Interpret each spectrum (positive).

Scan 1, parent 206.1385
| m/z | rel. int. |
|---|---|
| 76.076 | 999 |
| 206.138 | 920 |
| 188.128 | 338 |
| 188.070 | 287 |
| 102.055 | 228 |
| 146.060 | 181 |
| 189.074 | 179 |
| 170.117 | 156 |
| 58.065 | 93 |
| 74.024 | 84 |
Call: Tentative: Dexpanthenol (C9H19NO4, [M+H]+), CC(C)(CO)C(O)C(=O)NCCCO, or a close isomer. Retention time: 35 s.
Peaks: m/z 58.065 C3H8N+; m/z 74.024 C2H4NO2+; m/z 76.076 C3H10NO+; m/z 102.055 C4H8NO2+; m/z 170.117 C9H16NO2+ loss of 2 H2O; m/z 188.128 C9H18NO3+ loss of H2O; m/z 206.138 precursor

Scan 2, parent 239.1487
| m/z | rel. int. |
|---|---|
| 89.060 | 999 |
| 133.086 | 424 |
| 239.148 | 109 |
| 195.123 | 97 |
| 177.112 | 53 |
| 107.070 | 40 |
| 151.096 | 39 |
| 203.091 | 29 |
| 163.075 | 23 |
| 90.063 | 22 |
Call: Composition C10H23O6+; not identified further. Class: Organooxygen compounds. May be an in-source fragment. (p = 1.00). Retention time: 37 s.
Peaks: m/z 89.060 C4H9O2+; m/z 107.070 C4H11O3+; m/z 133.086 C6H13O3+; m/z 177.112 C8H17O4+ loss of C2H6O2; m/z 195.123 C8H19O5+ loss of C2H4O; m/z 239.148 precursor

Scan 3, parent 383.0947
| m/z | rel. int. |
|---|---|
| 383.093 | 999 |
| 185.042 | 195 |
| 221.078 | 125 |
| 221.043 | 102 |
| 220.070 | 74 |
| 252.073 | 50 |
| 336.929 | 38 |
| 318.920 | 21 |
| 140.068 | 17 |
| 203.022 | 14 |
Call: C15H20NaO10+; most likely C15H20O10 as [M+Na]+. No structure assigned. (p = 0.94). Retention time: 38 s.
Chance of each structure for C15H20O10 [M+Na]+: Benzoic acid + 1O, 2MeO, O-Hex, COc1cc(C(=O)OC2OC(CO)C(O)C(O)C2O)cc(OC)c1O, p=0.11; Glucosyringic acid, COc1cc(C(=O)O)cc(OC)c1OC1OC(CO)C(O)C(O)C1O, p=0.09; COc1cc(C(=O)OC2OC(CO)C(O)C(O)C2O)cc(O)c1OC, p=0.03; something else, p=0.77
Peaks: m/z 185.042 C6H10NaO5+; m/z 220.070 C10H13NaO4+•; m/z 221.043 C9H10NaO5+; m/z 221.078 C10H14NaO4+; m/z 383.093 precursor

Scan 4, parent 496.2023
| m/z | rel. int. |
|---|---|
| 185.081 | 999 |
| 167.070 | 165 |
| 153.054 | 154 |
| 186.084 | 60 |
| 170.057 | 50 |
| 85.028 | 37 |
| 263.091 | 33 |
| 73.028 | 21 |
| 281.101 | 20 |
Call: [M+NH4]+ of 2-[(3,4,5-trihydroxyoxan-2-yl)oxymethyl]-6-(3,4,5-trimethoxyphenoxy)oxane-3,4,5-triol (C20H30O13); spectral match. COc1cc(OC2OC(COC3OCC(O)C(O)C3O)C(O)C(O)C2O)cc(OC)c1OC A positional isomer or stereoisomer could give the same spectrum. Retention time: 39 s.
Peaks: m/z 73.028 C3H5O2+; m/z 85.028 C4H5O2+; m/z 153.054 C8H9O3+; m/z 167.070 C9H11O3+; m/z 185.081 C9H13O4+; m/z 263.091 C14H15O5+

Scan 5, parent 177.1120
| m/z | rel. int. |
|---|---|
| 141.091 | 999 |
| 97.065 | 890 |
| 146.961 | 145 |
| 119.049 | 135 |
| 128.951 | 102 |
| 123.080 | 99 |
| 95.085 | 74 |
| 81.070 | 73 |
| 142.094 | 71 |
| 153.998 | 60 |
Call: C8H17O4+; most likely C8H16O4 as [M+H]+. No structure assigned. (p = 0.94). Retention time: 40 s.
Chance of each structure for C8H16O4 [M+H]+: CC(O)C1(O)CCC(O)OC1C (in silico), p=0.18; 2,3-Dihydropyrenophorolic acid, CC(O)CCC(O)CCC(=O)O, p=0.04; something else, p=0.78
Peaks: m/z 81.070 C6H9+ loss of C2H8O4; m/z 95.085 C7H11+ loss of CH6O4; m/z 97.065 C6H9O+ loss of C2H8O3; m/z 123.080 C8H11O+ loss of 3 H2O; m/z 141.091 C8H13O2+ loss of 2 H2O

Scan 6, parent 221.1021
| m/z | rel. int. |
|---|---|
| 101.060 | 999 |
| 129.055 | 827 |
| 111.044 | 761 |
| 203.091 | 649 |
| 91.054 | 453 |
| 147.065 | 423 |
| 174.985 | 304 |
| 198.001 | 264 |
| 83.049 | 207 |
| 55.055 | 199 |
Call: C9H17O6+; most likely C9H16O6 as [M+H]+. No structure assigned. (p = 0.95). Retention time: 45 s.
Chance of each structure for C9H16O6 [M+H]+: 6-(2,3-dihydroxypropoxy)-6-oxohexanoic acid, O=C(O)CCCCC(=O)OCC(O)CO, p=0.16; 6-(1,3-dihydroxypropan-2-yloxy)-6-oxohexanoic acid, O=C(O)CCCCC(=O)OC(CO)CO, p=0.04; something else, p=0.80
Peaks: m/z 55.055 C4H7+; m/z 83.049 C5H7O+; m/z 91.054 C7H7+; m/z 101.060 C5H9O2+; m/z 111.044 C6H7O2+; m/z 129.055 C6H9O3+ loss of C3H8O3; m/z 147.065 C6H11O4+ loss of C3H6O2; m/z 203.091 C9H15O5+ loss of H2O

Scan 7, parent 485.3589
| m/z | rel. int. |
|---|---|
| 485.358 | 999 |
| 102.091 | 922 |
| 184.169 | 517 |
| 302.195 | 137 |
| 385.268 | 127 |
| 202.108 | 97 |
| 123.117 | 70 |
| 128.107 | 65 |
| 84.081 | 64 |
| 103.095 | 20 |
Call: C26H49N2O6+; most likely C26H48N2O6 as [M+H]+. No structure assigned. Class: Piperidines. (p = 0.98). Retention time: 49 s.
Chance of each structure for C26H48N2O6 [M+H]+: CC1(C)CC(OC(=O)CCC(=O)OC2CC(C)(C)N(CCO)C(C)(C)C2)CC(C)(C)N1CCO, p=0.49; CCON1C(C)(C)CC(OC(=O)CCC(=O)OC2CC(C)(C)N(OCC)C(C)(C)C2)CC1(C)C, p=0.05; something else, p=0.46
Peaks: m/z 84.081 C5H10N+; m/z 102.091 C5H12NO+; m/z 123.117 C9H15+; m/z 128.107 C7H14NO+; m/z 184.169 C11H22NO+; m/z 202.108 C9H16NO4+; m/z 385.268 C20H37N2O5+; m/z 485.358 precursor

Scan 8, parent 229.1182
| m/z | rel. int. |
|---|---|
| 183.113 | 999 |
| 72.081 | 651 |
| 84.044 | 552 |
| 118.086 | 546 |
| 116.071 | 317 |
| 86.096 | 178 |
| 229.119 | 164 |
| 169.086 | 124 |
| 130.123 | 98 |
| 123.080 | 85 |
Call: Composition C10H17N2O4+; not identified further. Class: Carboxylic acids and derivatives. (p = 1.00). Retention time: 50 s.
Chance of each structure for C10H16N2O4 [M+H]+: Pyroglutamylvaline, CC(C)C(NC(=O)C1CCC(=O)N1)C(=O)O, p=0.29; 3-(3,6-dioxo-5-propan-2-ylpiperazin-2-yl)propanoic acid, CC(C)C1NC(=O)C(CCC(=O)O)NC1=O, p=0.07; something else, p=0.64
Peaks: m/z 72.081 C4H10N+; m/z 84.044 C4H6NO+; m/z 86.096 C5H12N+; m/z 116.071 C5H10NO2+; m/z 118.086 C5H12NO2+; m/z 123.080 C8H11O+; m/z 130.123 C7H16NO+ loss of C3HNO3; m/z 169.086 C9H13O3+ loss of CH4N2O; m/z 183.113 C9H15N2O2+ loss of CH2O2; m/z 229.119 precursor

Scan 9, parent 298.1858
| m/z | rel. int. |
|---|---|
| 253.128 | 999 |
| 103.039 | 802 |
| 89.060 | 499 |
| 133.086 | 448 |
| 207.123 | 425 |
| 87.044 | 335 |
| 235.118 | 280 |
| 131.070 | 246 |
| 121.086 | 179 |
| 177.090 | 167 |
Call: C12H28NO7+; most likely C12H24O7 as [M+NH4]+. No structure assigned. (p = 0.95). Retention time: 53 s.
Chance of each structure for C12H24O7 [M+NH4]+: CCOC(=O)COCCOCCOCCOCCO, p=0.48; something else, p=0.52
Peaks: m/z 87.044 C4H7O2+; m/z 89.060 C4H9O2+; m/z 103.039 C4H7O3+; m/z 121.086 C5H13O3+; m/z 131.070 C6H11O3+; m/z 133.086 C6H13O3+; m/z 207.123 C9H19O5+ loss of C3H9NO2; m/z 235.118 C10H19O6+ loss of C2H9NO; m/z 253.128 C10H21O7+ loss of C2H7N

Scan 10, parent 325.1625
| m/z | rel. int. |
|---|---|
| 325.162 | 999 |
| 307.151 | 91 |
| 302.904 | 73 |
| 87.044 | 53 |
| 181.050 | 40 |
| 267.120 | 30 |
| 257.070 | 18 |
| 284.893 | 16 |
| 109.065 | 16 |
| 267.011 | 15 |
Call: C15H26NaO6+; most likely C15H26O6 as [M+Na]+. No structure assigned. (p = 0.93). Retention time: 90 s.
Peaks: m/z 87.044 C4H7O2+; m/z 109.065 C7H9O+; m/z 267.120 C12H20NaO5+ loss of C3H6O; m/z 307.151 C15H24NaO5+ loss of H2O; m/z 325.162 precursor

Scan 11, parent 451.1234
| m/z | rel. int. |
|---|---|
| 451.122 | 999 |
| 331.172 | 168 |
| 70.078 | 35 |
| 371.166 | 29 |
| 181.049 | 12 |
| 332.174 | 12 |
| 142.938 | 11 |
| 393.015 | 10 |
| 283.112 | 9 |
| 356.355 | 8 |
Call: Not annotated. Retention time: 92 s.

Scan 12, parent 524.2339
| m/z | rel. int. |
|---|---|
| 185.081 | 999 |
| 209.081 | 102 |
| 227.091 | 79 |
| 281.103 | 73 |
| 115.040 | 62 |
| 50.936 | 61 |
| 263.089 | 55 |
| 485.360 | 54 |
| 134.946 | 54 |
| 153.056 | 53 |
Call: C22H38NO13+; most likely C22H34O13 as [M+NH4]+. No structure assigned. (p = 0.95). Retention time: 93 s.
Peaks: m/z 115.040 C5H7O3+; m/z 185.081 C9H13O4+; m/z 209.081 C11H13O4+; m/z 227.091 C11H15O5+

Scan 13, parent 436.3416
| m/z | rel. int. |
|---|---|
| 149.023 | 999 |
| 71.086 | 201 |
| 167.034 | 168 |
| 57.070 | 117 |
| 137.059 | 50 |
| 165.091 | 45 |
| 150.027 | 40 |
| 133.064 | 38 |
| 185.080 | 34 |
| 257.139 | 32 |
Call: C26H46NO4+; most likely C26H42O4 as [M+NH4]+. No structure assigned. (p = 0.91). Retention time: 105 s.
Chance of each structure for C26H42O4 [M+NH4]+: Dinonyl phthalate, CCCCCCCCCOC(=O)c1ccccc1C(=O)OCCCCCCCCC, p=0.11; Octyl decyl phthalate, CCCCCCCCCCOC(=O)c1ccccc1C(=O)OCCCCCCCC, p=0.05; 1-O-heptyl 2-O-undecyl benzene-1,2-dicarboxylate, CCCCCCCCCCCOC(=O)c1ccccc1C(=O)OCCCCCCC, p=0.04; bis(2-ethylheptyl) benzene-1,2-dicarboxylate, CCCCCC(CC)COC(=O)c1ccccc1C(=O)OCC(CC)CCCCC, p=0.03; something else, p=0.77
Peaks: m/z 57.070 C4H9+; m/z 71.086 C5H11+; m/z 137.059 C8H9O2+; m/z 149.023 C8H5O3+; m/z 165.091 C10H13O2+; m/z 167.034 C8H7O4+

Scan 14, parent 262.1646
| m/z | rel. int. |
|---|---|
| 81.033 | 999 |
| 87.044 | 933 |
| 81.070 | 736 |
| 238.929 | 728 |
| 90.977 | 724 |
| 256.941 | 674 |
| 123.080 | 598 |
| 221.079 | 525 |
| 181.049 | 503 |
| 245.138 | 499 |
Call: C12H24NO5+; most likely C12H20O5 as [M+NH4]+. No structure assigned. (p = 0.96). Retention time: 129 s.
Peaks: m/z 81.033 C5H5O+; m/z 81.070 C6H9+; m/z 87.044 C4H7O2+; m/z 123.080 C8H11O+; m/z 245.138 C12H21O5+ loss of NH3

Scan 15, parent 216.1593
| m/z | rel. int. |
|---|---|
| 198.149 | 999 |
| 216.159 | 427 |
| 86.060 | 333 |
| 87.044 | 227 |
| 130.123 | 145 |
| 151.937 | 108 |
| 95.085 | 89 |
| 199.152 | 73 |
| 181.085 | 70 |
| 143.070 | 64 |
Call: C11H22NO3+; most likely C11H21NO3 as [M+H]+. No structure assigned. (p = 0.92). Retention time: 131 s.
Peaks: m/z 86.060 C4H8NO+; m/z 87.044 C4H7O2+; m/z 95.085 C7H11+; m/z 130.123 C7H16NO+ loss of C4H6O2; m/z 143.070 C7H11O3+ loss of C4H11N; m/z 198.149 C11H20NO2+ loss of H2O; m/z 216.159 precursor

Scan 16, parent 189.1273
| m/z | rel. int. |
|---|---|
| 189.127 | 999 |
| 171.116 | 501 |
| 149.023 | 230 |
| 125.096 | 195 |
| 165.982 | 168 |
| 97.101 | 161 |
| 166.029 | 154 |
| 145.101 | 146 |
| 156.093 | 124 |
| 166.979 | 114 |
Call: Composition C13H17O+; not identified further. (p = 0.99). Retention time: 133 s.
Peaks: m/z 97.101 C7H13+ loss of C6H4O; m/z 125.096 C8H13O+ loss of C5H4; m/z 145.101 C11H13+ loss of C2H4O; m/z 156.093 C12H12+•; m/z 171.116 C13H15+ loss of H2O; m/z 189.127 precursor

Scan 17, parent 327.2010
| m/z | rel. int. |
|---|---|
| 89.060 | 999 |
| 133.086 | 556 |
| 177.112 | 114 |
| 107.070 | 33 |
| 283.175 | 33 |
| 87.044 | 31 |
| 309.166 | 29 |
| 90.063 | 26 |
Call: heptaethylene glycol, OCCOCCOCCOCCOCCOCCOCCO; C14H30O8, [M+H]+. No standard was run. Class: Organooxygen compounds. (p = 0.98). Retention time: 135 s.
Chance of each structure for C14H30O8 [M+H]+: heptaethylene glycol, OCCOCCOCCOCCOCCOCCOCCO, p=0.98; something else, p=0.02
Peaks: m/z 89.060 C4H9O2+; m/z 133.086 C6H13O3+; m/z 177.112 C8H17O4+

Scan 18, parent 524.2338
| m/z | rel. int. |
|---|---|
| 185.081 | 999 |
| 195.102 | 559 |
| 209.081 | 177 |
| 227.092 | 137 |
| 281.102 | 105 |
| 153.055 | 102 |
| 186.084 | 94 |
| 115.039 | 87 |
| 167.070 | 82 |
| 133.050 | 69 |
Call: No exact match. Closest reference: Kelampayoside A, COc1cc(OC2OC(COC3OCC(O)(CO)C3O)C(O)C(O)C2O)cc(OC)c1OC ([M+NH4]+ 496.2025), shifted by +28.0313 (+C2H4). So [M+NH4]+ of C22H34O13. The formula is firmer than the structure. Retention time: 137 s.
Peaks: m/z 115.039 C5H7O3+; m/z 133.050 C5H9O4+; m/z 153.055 C8H9O3+; m/z 167.070 C9H11O3+; m/z 185.081 C9H13O4+; m/z 195.102 C11H15O3+; m/z 209.081 C11H13O4+; m/z 227.092 C11H15O5+; m/z 281.102 C14H17O6+

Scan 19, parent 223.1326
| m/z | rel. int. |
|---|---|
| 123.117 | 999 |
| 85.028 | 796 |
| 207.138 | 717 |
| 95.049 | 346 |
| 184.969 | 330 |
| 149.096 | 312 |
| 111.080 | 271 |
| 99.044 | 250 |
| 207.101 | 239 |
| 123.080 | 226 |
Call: Composition C13H19O3+; not identified further. (p = 0.99). Retention time: 140 s.
Peaks: m/z 85.028 C4H5O2+; m/z 95.049 C6H7O+; m/z 99.044 C5H7O2+; m/z 111.080 C7H11O+; m/z 123.080 C8H11O+; m/z 123.117 C9H15+; m/z 149.096 C10H13O+ loss of C3H6O2; m/z 207.101 C12H15O3+ loss of CH4

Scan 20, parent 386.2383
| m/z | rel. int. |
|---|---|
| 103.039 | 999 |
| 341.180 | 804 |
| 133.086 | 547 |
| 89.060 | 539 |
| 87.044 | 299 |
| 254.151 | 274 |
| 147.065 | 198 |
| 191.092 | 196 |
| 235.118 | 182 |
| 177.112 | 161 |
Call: C16H36NO9+; most likely C16H32O9 as [M+NH4]+. No structure assigned. (p = 0.95). Retention time: 140 s.
Chance of each structure for C16H32O9 [M+NH4]+: CCOC(=O)COCCOCCOCCOCCOCCOCCO, p=0.14; something else, p=0.86
Peaks: m/z 87.044 C4H7O2+; m/z 89.060 C4H9O2+; m/z 103.039 C4H7O3+; m/z 133.086 C6H13O3+; m/z 147.065 C6H11O4+; m/z 177.112 C8H17O4+; m/z 191.092 C8H15O5+; m/z 254.151 C14H22O4+•; m/z 341.180 C14H29O9+ loss of C2H7N

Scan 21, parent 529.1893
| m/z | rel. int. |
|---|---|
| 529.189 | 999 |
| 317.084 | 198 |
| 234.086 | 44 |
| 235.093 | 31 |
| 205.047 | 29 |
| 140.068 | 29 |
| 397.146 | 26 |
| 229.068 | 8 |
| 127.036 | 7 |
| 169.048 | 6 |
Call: C22H34NaO13+; most likely C22H34O13 as [M+Na]+. No structure assigned. (p = 0.95). Retention time: 142 s.
Peaks: m/z 205.047 C9H10NaO4+; m/z 234.086 C11H15NaO4+•; m/z 235.093 C11H16NaO4+; m/z 317.084 C11H18NaO9+; m/z 397.146 C17H26NaO9+; m/z 529.189 precursor

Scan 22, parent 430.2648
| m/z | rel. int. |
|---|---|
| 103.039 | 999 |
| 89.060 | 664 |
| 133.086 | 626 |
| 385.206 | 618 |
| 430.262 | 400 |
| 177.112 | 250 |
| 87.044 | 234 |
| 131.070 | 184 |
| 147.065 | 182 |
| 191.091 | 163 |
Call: C18H40NO10+; most likely C18H36O10 as [M+NH4]+. No structure assigned. (p = 0.93). Retention time: 157 s.
Chance of each structure for C18H36O10 [M+NH4]+: CCOC(=O)COCCOCCOCCOCCOCCOCCOCCO, p=0.35; COC(=O)CCOCCOCCOCCOCCOCCOCCOCCO, p=0.13; something else, p=0.52
Peaks: m/z 87.044 C4H7O2+; m/z 89.060 C4H9O2+; m/z 103.039 C4H7O3+; m/z 131.070 C6H11O3+; m/z 133.086 C6H13O3+; m/z 147.065 C6H11O4+; m/z 177.112 C8H17O4+; m/z 191.091 C8H15O5+; m/z 385.206 C16H33O10+ loss of C2H7N; m/z 430.262 precursor

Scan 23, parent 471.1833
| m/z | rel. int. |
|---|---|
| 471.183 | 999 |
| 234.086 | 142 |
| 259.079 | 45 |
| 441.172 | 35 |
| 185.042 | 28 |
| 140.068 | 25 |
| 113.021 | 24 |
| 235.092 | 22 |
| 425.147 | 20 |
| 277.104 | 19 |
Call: C20H32NaO11+; most likely C20H32O11 as [M+Na]+. No structure assigned. (p = 0.97). Retention time: 157 s.
Chance of each structure for C20H32O11 [M+Na]+: COc1cc(CCCO)cc(OC)c1OC(CO)COC1OC(CO)C(O)C(O)C1O (in silico), p=0.19; COc1cc(OC(CO)COC2OC(CO)C(O)C(O)C2O)c(OC)cc1CCCO, p=0.13; something else, p=0.68
Peaks: m/z 113.021 C3H6NaO3+; m/z 185.042 C6H10NaO5+; m/z 234.086 C11H15NaO4+•; m/z 259.079 C9H16NaO7+; m/z 277.104 C13H18NaO5+; m/z 441.172 C19H30NaO10+ loss of CH2O; m/z 471.183 precursor

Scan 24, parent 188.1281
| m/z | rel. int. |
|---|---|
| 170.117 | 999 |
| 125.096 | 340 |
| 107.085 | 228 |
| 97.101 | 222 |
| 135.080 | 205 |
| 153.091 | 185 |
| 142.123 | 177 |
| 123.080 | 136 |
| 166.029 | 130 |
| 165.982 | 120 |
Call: C9H18NO3+; most likely C9H17NO3 as [M+H]+. No structure assigned. Class: Fatty Acyls. (p = 0.94). Retention time: 159 s.
Chance of each structure for C9H17NO3 [M+H]+: 9-amino-9-oxononanoic acid, NC(=O)CCCCCCCC(=O)O, p=0.52; 8-amino-7-oxononanoic acid, CC(N)C(=O)CCCCCC(=O)O, p=0.07; 8-amino-2-methyl-8-oxooctanoic acid, CC(CCCCCC(N)=O)C(=O)O, p=0.05; something else, p=0.36
Peaks: m/z 97.101 C7H13+ loss of C2H5NO3; m/z 107.085 C8H11+ loss of CH7NO3; m/z 123.080 C8H11O+ loss of CH7NO2; m/z 125.096 C8H13O+ loss of CH5NO2; m/z 135.080 C9H11O+ loss of 2 H2O + NH3; m/z 142.123 C8H16NO+ loss of CH2O2; m/z 153.091 C9H13O2+ loss of H2O + NH3; m/z 170.117 C9H16NO2+ loss of H2O

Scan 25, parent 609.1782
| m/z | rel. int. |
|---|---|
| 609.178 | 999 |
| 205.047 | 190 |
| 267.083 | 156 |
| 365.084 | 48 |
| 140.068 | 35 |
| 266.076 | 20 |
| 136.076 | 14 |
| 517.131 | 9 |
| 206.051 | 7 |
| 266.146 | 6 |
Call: C26H34NaO15+; most likely C26H34O15 as [M+Na]+. No structure assigned. (p = 0.95). Retention time: 159 s.
Chance of each structure for C26H34O15 [M+Na]+: COc1cc(C(=O)OCC2OC(OC(CO)C(O)c3cc(OC)c(O)c(OC)c3)C(O)C(O)C2O)cc(OC)c1O, p=0.31; COc1cc(C(=O)OCC2OC(Oc3c(OC)cc(C(O)C(O)CO)cc3OC)C(O)C(O)C2O)cc(OC)c1O (in silico), p=0.11; something else, p=0.58
Peaks: m/z 205.047 C9H10NaO4+; m/z 266.076 C11H15NaO6+•; m/z 267.083 C11H16NaO6+; m/z 365.084 C15H18NaO9+; m/z 517.131 C23H26NaO12+ loss of C3H8O3; m/z 609.178 precursor

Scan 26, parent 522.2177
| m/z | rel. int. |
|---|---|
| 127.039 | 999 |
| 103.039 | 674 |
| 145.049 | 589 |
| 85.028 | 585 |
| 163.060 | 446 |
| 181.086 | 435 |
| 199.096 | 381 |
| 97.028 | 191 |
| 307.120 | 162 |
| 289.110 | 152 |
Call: C22H36NO13+; most likely C22H32O13 as [M+NH4]+. No structure assigned. (p = 0.99). Retention time: 159 s.
Peaks: m/z 85.028 C4H5O2+; m/z 97.028 C5H5O2+; m/z 103.039 C4H7O3+; m/z 127.039 C6H7O3+; m/z 145.049 C6H9O4+; m/z 163.060 C6H11O5+; m/z 181.086 C10H13O3+; m/z 199.096 C10H15O4+

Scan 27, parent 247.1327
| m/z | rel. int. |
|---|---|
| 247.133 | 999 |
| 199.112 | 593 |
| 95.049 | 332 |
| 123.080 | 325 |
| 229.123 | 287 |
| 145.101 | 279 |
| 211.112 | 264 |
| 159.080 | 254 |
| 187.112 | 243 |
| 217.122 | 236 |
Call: Composition C15H19O3+; not identified further. (p = 1.00). Retention time: 162 s.
Peaks: m/z 95.049 C6H7O+; m/z 123.080 C8H11O+; m/z 145.101 C11H13+; m/z 159.080 C11H11O+ loss of C4H8O2; m/z 187.112 C13H15O+ loss of C2H4O2; m/z 199.112 C14H15O+ loss of CH4O2; m/z 211.112 C15H15O+ loss of 2 H2O; m/z 217.122 C14H17O2+ loss of CH2O; m/z 247.133 precursor

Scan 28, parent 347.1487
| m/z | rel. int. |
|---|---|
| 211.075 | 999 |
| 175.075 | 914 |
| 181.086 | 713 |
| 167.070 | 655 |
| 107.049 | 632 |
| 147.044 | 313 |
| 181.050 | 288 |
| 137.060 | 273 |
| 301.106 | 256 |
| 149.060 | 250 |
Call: Composition C19H23O6+; not identified further. (p = 0.99). Retention time: 163 s.
Peaks: m/z 107.049 C7H7O+; m/z 137.060 C8H9O2+; m/z 147.044 C9H7O2+; m/z 149.060 C9H9O2+; m/z 167.070 C9H11O3+; m/z 175.075 C11H11O2+; m/z 181.050 C9H9O4+; m/z 181.086 C10H13O3+; m/z 211.075 C14H11O2+; m/z 301.106 C17H17O5+ loss of C2H6O

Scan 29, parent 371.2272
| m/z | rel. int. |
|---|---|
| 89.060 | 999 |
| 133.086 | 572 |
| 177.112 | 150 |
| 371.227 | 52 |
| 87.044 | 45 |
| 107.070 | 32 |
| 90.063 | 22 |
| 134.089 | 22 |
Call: Composition C16H35O9+; not identified further. Class: Organooxygen compounds. (p = 0.99). Retention time: 163 s.
Peaks: m/z 87.044 C4H7O2+; m/z 89.060 C4H9O2+; m/z 133.086 C6H13O3+; m/z 177.112 C8H17O4+; m/z 371.227 precursor

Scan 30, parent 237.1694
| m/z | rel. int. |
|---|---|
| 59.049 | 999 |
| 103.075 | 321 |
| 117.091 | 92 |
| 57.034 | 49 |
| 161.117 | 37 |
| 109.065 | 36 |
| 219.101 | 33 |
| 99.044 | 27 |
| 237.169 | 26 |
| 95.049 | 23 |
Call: C11H25O5+; most likely C11H24O5 as [M+H]+. No structure assigned. Class: Organooxygen compounds. (p = 0.96). Retention time: 164 s.
Peaks: m/z 57.034 C3H5O+; m/z 59.049 C3H7O+; m/z 103.075 C5H11O2+; m/z 117.091 C6H13O2+; m/z 237.169 precursor

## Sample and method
Source given for the study: built environment
Acquired on: Q Exactive
Sample: extract: 50% ethanol; method: C18 positive ESI Q Exactive Plus; material: cloth surface swab; surface location: 2nd floor west lounge; setting: research building
Dataset: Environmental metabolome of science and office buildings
